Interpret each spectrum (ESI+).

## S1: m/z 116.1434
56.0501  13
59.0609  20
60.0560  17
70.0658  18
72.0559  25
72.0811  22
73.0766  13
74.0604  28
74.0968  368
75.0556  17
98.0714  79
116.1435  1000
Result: Likely formula C7H17N ([M+H]+, ion C7H18N+). Likely class: Organonitrogen compounds. Observed at 11.8 min.
Fragment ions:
  m/z 72.0811 C4H10N+ (C3H8 lost)
  m/z 74.0968 C4H12N+ (C3H6 lost)
  m/z 116.1435 C7H18N+ (precursor)

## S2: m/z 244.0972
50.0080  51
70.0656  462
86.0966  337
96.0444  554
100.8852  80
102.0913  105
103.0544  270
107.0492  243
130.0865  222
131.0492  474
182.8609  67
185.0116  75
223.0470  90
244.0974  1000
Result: Tentative composition C14H14NO3+. Observed at 2.1 min.
Structure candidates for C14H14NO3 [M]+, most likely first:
  2-(3-hydroxypyridin-1-ium-1-yl)-3-phenylpropanoate, O=C(O)C(Cc1ccccc1)[n+]1cccc(O)c1 (0.30)
  something else (0.70)
Fragment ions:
  m/z 70.0656 C4H8N+
  m/z 96.0444 C5H6NO+
  m/z 103.0544 C8H7+
  m/z 107.0492 C7H7O+
  m/z 131.0492 C9H7O+
  m/z 244.0974 C14H14NO3+ (precursor)

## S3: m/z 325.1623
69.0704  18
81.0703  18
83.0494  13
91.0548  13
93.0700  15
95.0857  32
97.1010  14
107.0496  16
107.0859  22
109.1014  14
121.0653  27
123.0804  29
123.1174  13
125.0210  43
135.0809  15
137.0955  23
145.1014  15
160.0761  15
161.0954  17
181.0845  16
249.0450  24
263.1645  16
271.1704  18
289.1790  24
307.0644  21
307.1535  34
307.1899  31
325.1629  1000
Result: The ion is C15H26NaO6+. Observed at 3.4 min.
Fragment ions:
  m/z 69.0704 C5H9+
  m/z 81.0703 C6H9+
  m/z 83.0494 C5H7O+
  m/z 91.0548 C7H7+
  m/z 93.0700 C7H9+
  m/z 95.0857 C7H11+
  m/z 97.1010 C7H13+
  m/z 107.0496 C7H7O+
  m/z 107.0859 C8H11+
  m/z 109.1014 C8H13+
  m/z 121.0653 C8H9O+
  m/z 123.0804 C8H11O+
  m/z 123.1174 C9H15+
  m/z 125.0210 C4H6NaO3+
  m/z 135.0809 C9H11O+
  m/z 137.0955 C9H13O+
  m/z 145.1014 C11H13+
  m/z 161.0954 C11H13O+
  m/z 181.0845 C8H14NaO3+
  m/z 325.1629 C15H26NaO6+ (precursor)

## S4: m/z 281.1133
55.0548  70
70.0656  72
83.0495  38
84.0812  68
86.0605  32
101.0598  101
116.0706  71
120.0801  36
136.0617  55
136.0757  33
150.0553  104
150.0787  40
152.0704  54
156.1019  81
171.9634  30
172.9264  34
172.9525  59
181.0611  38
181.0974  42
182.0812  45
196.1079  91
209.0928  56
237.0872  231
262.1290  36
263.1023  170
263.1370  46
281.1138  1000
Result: Likely formula C13H16N2O5 ([M+H]+, ion C13H17N2O5+). Observed at 0.4 min.
Fragment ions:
  m/z 55.0548 C4H7+
  m/z 70.0656 C4H8N+
  m/z 83.0495 C5H7O+
  m/z 84.0812 C5H10N+
  m/z 86.0605 C4H8NO+
  m/z 101.0598 C5H9O2+
  m/z 116.0706 C5H10NO2+
  m/z 120.0801 C8H10N+
  m/z 136.0757 C8H10NO+
  m/z 150.0553 C8H8NO2+
  m/z 150.0787 C8H10N2O+•
  m/z 152.0704 C8H10NO2+
  m/z 156.1019 C8H14NO2+
  m/z 181.0611 C8H9N2O3+
  m/z 181.0974 C9H13N2O2+
  m/z 182.0812 C9H12NO3+ (C4H5NO2 lost)
  m/z 209.0928 C10H13N2O3+ (C3H4O2 lost)
  m/z 237.0872 C11H13N2O4+ (C2H4O lost)
  m/z 263.1023 C13H15N2O4+ (H2O lost)
  m/z 281.1138 C13H17N2O5+ (precursor)

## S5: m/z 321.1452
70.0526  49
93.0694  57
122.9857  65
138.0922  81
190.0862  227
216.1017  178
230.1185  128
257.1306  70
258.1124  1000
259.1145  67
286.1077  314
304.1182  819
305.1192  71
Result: The ion is C16H21N2O5+. Observed at 3.6 min.
Fragment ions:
  m/z 93.0694 C7H9+
  m/z 138.0922 C8H12NO+
  m/z 190.0862 C11H12NO2+
  m/z 216.1017 C13H14NO2+
  m/z 230.1185 C14H16NO2+ (C2H5NO3 lost)
  m/z 258.1124 C15H16NO3+ (CH5NO2 lost)
  m/z 286.1077 C16H16NO4+ (H2O + NH3 lost)
  m/z 304.1182 C16H18NO5+ (NH3 lost)

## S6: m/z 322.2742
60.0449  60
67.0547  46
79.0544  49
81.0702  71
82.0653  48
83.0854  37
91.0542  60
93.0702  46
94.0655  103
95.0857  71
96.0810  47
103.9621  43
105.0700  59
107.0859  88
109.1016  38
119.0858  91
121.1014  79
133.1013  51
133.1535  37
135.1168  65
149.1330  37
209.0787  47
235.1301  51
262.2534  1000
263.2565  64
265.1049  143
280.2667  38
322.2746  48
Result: The ion is C20H36NO2+. Observed at 6.4 min.
Fragment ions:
  m/z 60.0449 C2H6NO+
  m/z 67.0547 C5H7+
  m/z 79.0544 C6H7+
  m/z 81.0702 C6H9+
  m/z 82.0653 C5H8N+
  m/z 91.0542 C7H7+
  m/z 93.0702 C7H9+
  m/z 94.0655 C6H8N+
  m/z 95.0857 C7H11+
  m/z 96.0810 C6H10N+
  m/z 105.0700 C8H9+
  m/z 107.0859 C8H11+
  m/z 119.0858 C9H11+
  m/z 121.1014 C9H13+
  m/z 133.1013 C10H13+
  m/z 135.1168 C10H15+
  m/z 262.2534 C18H32N+ (C2H4O2 lost)
  m/z 322.2746 C20H36NO2+ (precursor)

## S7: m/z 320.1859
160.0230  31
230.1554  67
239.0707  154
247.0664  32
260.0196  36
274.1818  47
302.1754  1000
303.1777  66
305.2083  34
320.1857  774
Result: The ion is C18H26NO4+. Observed at 3.3 min.
Structure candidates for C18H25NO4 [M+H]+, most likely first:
  CC1=CC2(CCCCN3C(C4CC(C)C(=O)O4)CCC32)OC1=O (0.13)
  something else (0.87)
Fragment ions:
  m/z 302.1754 C18H24NO3+ (H2O lost)
  m/z 320.1857 C18H26NO4+ (precursor)

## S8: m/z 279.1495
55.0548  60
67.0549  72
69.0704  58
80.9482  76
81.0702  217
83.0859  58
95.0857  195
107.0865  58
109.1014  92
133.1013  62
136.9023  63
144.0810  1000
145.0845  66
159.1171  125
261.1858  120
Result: Level 4: C18H18N2O | [M+H]+. Observed at 4.7 min.
Fragment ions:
  m/z 55.0548 C4H7+
  m/z 67.0549 C5H7+
  m/z 69.0704 C5H9+
  m/z 81.0702 C6H9+
  m/z 83.0859 C6H11+
  m/z 95.0857 C7H11+
  m/z 107.0865 C8H11+
  m/z 109.1014 C8H13+
  m/z 133.1013 C10H13+
  m/z 144.0810 C10H10N+
  m/z 159.1171 C12H15+

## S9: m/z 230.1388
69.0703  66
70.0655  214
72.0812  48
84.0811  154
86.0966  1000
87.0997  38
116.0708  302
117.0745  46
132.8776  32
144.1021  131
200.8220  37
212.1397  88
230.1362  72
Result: The ion is C11H20NO4+. Likely class: Carboxylic acids and derivatives. Observed at 0.6 min.
Fragment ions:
  m/z 69.0703 C5H9+
  m/z 70.0655 C4H8N+
  m/z 72.0812 C4H10N+
  m/z 84.0811 C5H10N+
  m/z 86.0966 C5H12N+
  m/z 116.0708 C5H10NO2+
  m/z 144.1021 C7H14NO2+ (C4H6O2 lost)

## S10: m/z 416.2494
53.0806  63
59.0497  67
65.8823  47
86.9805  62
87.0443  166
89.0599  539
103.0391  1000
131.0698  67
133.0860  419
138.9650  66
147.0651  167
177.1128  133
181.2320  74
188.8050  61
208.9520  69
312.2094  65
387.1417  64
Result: Likely formula C17H34O10 ([M+NH4]+, ion C17H38NO10+). Observed at 2.7 min.
Structure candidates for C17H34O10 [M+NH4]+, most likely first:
  COC(=O)COCCOCCOCCOCCOCCOCCOCCO (0.37)
  O=C(O)CCOCCOCCOCCOCCOCCOCCOCCO (0.07)
  something else (0.56)
Fragment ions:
  m/z 59.0497 C3H7O+
  m/z 87.0443 C4H7O2+
  m/z 89.0599 C4H9O2+
  m/z 103.0391 C4H7O3+
  m/z 131.0698 C6H11O3+
  m/z 133.0860 C6H13O3+
  m/z 147.0651 C6H11O4+
  m/z 177.1128 C8H17O4+

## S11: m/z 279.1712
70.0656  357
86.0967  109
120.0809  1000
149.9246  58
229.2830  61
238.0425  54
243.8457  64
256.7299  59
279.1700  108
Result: Likely formula C15H22N2O3 ([M+H]+, ion C15H23N2O3+). Likely class: Carboxylic acids and derivatives. Observed at 2.4 min.
Fragment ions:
  m/z 70.0656 C4H8N+
  m/z 86.0967 C5H12N+
  m/z 120.0809 C8H10N+
  m/z 279.1700 C15H23N2O3+ (precursor)

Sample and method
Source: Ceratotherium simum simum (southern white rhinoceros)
MS platform: Q Exactive
Preparation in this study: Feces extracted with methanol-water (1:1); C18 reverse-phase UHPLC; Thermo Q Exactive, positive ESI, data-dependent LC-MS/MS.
Setting: zoo
Extract: methanol-water (1:1)
Material: feces
Sex: female
Method: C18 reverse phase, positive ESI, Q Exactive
Latitude and longitude as deposited: 32.88 N, 117.23 W
Health: healthy
Study: SD Zoo - Rhino fecal samples 2019
Keywords: Rhino, fecal
Repository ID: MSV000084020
